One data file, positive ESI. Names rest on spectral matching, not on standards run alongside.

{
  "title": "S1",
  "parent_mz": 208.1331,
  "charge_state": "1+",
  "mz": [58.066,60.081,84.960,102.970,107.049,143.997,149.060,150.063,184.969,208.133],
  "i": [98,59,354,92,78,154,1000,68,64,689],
  "ion": ["C3H8N+ loss of C9H10O2","C3H10N+ loss of C9H8O2","","","C7H7O+ loss of C5H11NO","","C9H9O2+ loss of C3H9N","","","C12H18NO2+ precursor"]
}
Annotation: Composition C12H18NO2+; not identified further. Estimated probability 1.00. Eluted at 16 s.

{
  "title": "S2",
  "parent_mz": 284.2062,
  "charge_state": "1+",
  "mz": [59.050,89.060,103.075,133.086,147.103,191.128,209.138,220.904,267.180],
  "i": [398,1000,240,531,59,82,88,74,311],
  "ion": ["C3H7O+","C4H9O2+ loss of C8H21NO4","C5H11O2+ loss of C7H19NO4","C6H13O3+ loss of C6H17NO3","","C9H19O4+ loss of C3H11NO2","C9H21O5+ loss of C3H9NO","","C12H27O6+ loss of NH3"]
}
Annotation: Ion C12H30NO6+, likely [M+NH4]+ of C12H26O6; structure open. Class: Organooxygen compounds. Estimated probability 0.99. Eluted at 203 s.
Possible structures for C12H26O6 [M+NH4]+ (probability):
CC(CO)OCC(C)OCCOCCOCCO (in silico) 5%
CC(O)COC(C)COCCOCCOCCO (in silico) 5%
COCCOCCOCCOCCOC(C)CO 3%
not listed 87%

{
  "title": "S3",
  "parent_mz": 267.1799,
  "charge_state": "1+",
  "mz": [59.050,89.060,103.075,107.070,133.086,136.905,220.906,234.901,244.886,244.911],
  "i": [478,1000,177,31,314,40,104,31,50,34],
  "ion": ["C3H7O+","C4H9O2+ loss of C8H18O4","C5H11O2+ loss of C7H16O4","","C6H13O3+ loss of C6H14O3","","","","",""]
}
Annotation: Ion C12H27O6+, likely [M+H]+ of C12H26O6; structure open. Class: Organooxygen compounds. Estimated probability 0.98. Eluted at 203 s.
Possible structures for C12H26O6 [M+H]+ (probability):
CC(O)COCCOCCOCCOCC(C)O 8%
CC(CO)OCCOCCOCCOC(C)CO 5%
OCCCOCCOCCOCCOCCCO 5%
CC(CO)OCC(C)OCCOCCOCCO (in silico) 4%
CC(O)COC(C)COCCOCCOCCO (in silico) 3%
not listed 75%

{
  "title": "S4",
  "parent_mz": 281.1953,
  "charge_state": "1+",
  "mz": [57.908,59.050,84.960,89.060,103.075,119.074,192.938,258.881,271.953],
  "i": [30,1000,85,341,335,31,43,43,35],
  "ion": ["","C3H7O+","","C4H9O2+ loss of C9H20O4","C5H11O2+ loss of C8H18O4","","","",""]
}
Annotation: Ion C13H29O6+, likely [M+H]+ of C13H28O6; structure open. Class: Organooxygen compounds. Estimated probability 0.97. Eluted at 226 s.

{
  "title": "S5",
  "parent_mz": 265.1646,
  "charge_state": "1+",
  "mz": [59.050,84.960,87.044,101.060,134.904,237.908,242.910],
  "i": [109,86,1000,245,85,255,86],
  "ion": ["C3H7O+","","C4H7O2+ loss of C8H18O4","C5H9O2+ loss of C7H16O4","","",""]
}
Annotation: Ion C12H25O6+, likely [M+H]+ of C12H24O6; structure open. Estimated probability 0.94. Eluted at 239 s.
Possible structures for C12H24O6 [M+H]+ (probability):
18-Crown-6, C1COCCOCCOCCOCCOCCO1 41%
2-[2-[2-(2-ethoxyethoxy)ethoxy]ethoxy]ethyl acetate, CCOCCOCCOCCOCCOC(C)=O (in silico) 5%
not listed 54%

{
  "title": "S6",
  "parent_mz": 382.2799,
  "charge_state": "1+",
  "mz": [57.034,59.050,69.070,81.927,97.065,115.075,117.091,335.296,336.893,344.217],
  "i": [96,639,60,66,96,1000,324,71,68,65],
  "ion": ["C3H5O+","C3H7O+","C5H9+","","C6H9O+","C6H11O2+","C6H13O2+","","",""]
}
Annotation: Ion C18H40NO7+, likely [M+NH4]+ of C18H36O7; structure open. Class: Organooxygen compounds. Estimated probability 0.97. Eluted at 296 s.

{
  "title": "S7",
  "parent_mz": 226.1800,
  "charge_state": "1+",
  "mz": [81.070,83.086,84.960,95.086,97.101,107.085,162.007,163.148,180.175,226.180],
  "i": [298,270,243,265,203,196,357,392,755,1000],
  "ion": ["C6H9+ loss of C7H15NO2","C6H11+ loss of C7H13NO2","","C7H11+ loss of C6H13NO2","C7H13+ loss of C6H11NO2","C8H11+ loss of C5H13NO2","","C12H19+ loss of CH5NO2","C12H22N+ loss of CH2O2","C13H24NO2+ precursor"]
}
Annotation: Composition C13H24NO2+; not identified further. Estimated probability 1.00. Eluted at 318 s.
Possible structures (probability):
13-amino-13-oxotridecanoic acid, NC(=O)CCCCCCCCCCCC(=O)O as [M+H-H2O]+ (in silico) 7%
12-cyanododecanoic acid, N#CCCCCCCCCCCCC(=O)O as [M+H]+ 4%
not listed 89%

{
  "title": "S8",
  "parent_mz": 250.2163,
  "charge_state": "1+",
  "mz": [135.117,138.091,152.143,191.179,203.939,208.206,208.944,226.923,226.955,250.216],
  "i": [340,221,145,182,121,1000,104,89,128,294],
  "ion": ["C10H15+ loss of C6H13NO","C8H12NO+ loss of C8H16","C10H18N+ loss of C6H10O","C14H23+ loss of C2H5NO","","C14H26N+ loss of C2H2O","","","","C16H28NO+ precursor"]
}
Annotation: Composition C16H28NO+; not identified further. Estimated probability 0.93. Eluted at 383 s.

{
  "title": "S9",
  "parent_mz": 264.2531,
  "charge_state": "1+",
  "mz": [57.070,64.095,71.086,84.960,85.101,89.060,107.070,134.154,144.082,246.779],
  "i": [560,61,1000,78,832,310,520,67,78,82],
  "ion": ["C4H9+","","C5H11+ loss of C9H23NO3","","C6H13+ loss of C8H21NO3","","C4H11O3+ loss of C10H23N","","",""]
}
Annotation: Ion C14H34NO3+, likely [M+NH4]+ of C14H30O3; structure open. Class: Organooxygen compounds. Estimated probability 0.95. Eluted at 423 s.
Possible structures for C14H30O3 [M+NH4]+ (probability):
2-(2-decoxyethoxy)ethanol, CCCCCCCCCCOCCOCCO 13%
2-[2-(7-methylnonoxy)ethoxy]ethanol, CCC(C)CCCCCCOCCOCCO 10%
2-[2-(8-methylnonoxy)ethoxy]ethanol, CC(C)CCCCCCCOCCOCCO 5%
2-[2-(3-methylnonoxy)ethoxy]ethanol, CCCCCCC(C)CCOCCOCCO 3%
CC(C)CCCC(C)CCOCCOCCO (in silico) 3%
not listed 66%

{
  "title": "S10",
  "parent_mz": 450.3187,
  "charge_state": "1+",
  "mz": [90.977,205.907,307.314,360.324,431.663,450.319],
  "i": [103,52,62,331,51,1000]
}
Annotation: Composition C24H45NNaO5+; not identified further. Another ion of the same compound would help confirm this. Estimated probability 0.96. Eluted at 510 s.

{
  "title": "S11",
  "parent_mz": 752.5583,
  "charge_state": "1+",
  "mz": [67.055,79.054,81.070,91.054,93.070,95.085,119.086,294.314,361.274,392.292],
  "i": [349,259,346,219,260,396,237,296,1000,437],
  "ion": ["","","","C7H7+","C7H9+","C7H11+","C9H11+","","C23H37O3+","C20H43NO4P+"]
}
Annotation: Tentative: PE O-38:5 (C43H78NO7P, [M+H]+). Belongs to ether phosphatidylethanolamine. Eluted at 555 s.

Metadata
Instrument: Q Exactive
Sample: method: Kinetex 1.7 um C18; run type: pooled QC
Project: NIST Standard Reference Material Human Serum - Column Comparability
